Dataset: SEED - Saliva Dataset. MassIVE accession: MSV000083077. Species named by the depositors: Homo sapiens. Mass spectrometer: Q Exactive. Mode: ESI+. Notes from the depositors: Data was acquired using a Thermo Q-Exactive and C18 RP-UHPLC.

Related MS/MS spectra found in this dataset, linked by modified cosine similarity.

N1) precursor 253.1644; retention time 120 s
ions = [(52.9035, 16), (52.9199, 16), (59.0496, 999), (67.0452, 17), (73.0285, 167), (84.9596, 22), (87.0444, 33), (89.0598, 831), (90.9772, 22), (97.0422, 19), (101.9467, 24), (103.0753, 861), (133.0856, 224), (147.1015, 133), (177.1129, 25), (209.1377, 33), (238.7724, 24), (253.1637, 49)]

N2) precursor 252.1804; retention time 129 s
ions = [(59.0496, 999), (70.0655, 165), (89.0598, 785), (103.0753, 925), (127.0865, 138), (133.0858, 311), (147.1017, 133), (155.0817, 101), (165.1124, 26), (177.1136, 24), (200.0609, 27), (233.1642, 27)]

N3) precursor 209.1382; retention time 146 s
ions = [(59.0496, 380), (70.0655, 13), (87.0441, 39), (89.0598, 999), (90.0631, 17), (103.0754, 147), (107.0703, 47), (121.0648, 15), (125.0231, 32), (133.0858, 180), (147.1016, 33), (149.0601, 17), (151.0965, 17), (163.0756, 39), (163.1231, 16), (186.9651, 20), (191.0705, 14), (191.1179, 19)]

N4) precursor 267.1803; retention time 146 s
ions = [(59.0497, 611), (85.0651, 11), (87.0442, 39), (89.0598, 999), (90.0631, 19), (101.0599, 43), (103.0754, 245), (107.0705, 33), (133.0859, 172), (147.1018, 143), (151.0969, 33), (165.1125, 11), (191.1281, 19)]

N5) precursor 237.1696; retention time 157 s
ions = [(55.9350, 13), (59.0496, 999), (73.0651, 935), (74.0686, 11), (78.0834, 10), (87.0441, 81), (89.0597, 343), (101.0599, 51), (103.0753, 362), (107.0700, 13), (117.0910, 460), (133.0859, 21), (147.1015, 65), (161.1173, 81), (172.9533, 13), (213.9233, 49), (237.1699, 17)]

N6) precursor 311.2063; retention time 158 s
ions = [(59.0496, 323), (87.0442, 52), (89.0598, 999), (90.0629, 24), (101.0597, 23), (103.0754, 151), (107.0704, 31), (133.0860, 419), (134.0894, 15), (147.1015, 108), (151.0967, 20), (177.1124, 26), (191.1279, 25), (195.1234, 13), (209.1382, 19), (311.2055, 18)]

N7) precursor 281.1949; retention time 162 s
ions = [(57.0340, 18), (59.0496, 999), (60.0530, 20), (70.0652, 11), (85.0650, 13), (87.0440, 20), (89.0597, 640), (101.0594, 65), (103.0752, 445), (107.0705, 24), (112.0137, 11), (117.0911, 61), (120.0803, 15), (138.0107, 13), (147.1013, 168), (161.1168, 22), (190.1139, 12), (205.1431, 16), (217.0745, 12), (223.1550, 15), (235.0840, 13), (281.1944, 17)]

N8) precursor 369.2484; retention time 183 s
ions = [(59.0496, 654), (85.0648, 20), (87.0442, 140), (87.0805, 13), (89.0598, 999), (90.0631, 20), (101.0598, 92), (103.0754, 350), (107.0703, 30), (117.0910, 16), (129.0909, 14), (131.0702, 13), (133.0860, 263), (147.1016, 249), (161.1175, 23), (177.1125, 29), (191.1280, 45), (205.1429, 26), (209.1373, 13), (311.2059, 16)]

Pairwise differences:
N4 - N1: 14.0159 (+CH2)
N7 - N1: 28.0306 (+C2H4)
N1 - N2: 0.9840 (+O -HN)
N1 - N5: 15.9947 (+O)
N6 - N4: 44.0260 (+C2H4O)
N8 - N4: 102.0681 (+C5H10O2)
N4 - N3: 58.0421 (+C3H6O)

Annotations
N1: Fragments: 103.0753 C5H11O2+, 59.0496 C3H7O+. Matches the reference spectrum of 2,5,8,11,14-Pentaoxahexadecan-16-ol. Formula C11H24O6, ion [M+H]+, structure COCCOCCOCCOCCOCCO. Compound class: Organic oxygen compounds / Organooxygen compounds.
N4: Level 3: related to the [M+H]+ ion of 2,5,8,11,14-Pentaoxahexadecan-16-ol, COCCOCCOCCOCCOCCO, with +CH2 (+14.0157 Da). 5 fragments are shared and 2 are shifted. Formula C12H26O6, [M+H]+. Reads as one more CH2 (methylated form or homolog). The link is tentative.
N7: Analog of 2,5,8,11,14-Pentaoxahexadecan-16-ol (COCCOCCOCCOCCOCCO); mass difference +28.0313, +C2H4. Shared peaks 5, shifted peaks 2. That gives C13H28O6 ([M+H]+). The formula is firmer than the structure.
N2: Ion formula C11H26NO5+; adduct and structure open. Class: Organooxygen compounds.
N5: Peaks explained: 117.0910 C6H13O2+, 103.0753 C5H11O2+, 73.0651 C4H9O+, 59.0496 C3H7O+. Level 3: related to the [M+H]+ ion of 2,5,8,11,14-Pentaoxahexadecan-16-ol, COCCOCCOCCOCCOCCO, with -O (-15.9949 Da). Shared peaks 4, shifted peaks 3. So [M+H]+ of C11H24O5. Likely change: one oxygen fewer (a deoxy form). The link is tentative.
N6: Assigned ions: 133.0860 C6H13O3+, 89.0598 C4H9O2+, 59.0496 C3H7O+. Ion formula C14H31O7+; adduct and structure open. Class: Organooxygen compounds. Estimated probability 1.00.
N8: C17H37O8+; most likely C17H36O8 as [M+H]+. No structure assigned. Class: Organooxygen compounds.
N3: C9H21O5+; most likely C9H20O5 as [M+H]+. No structure assigned. Class: Organooxygen compounds.
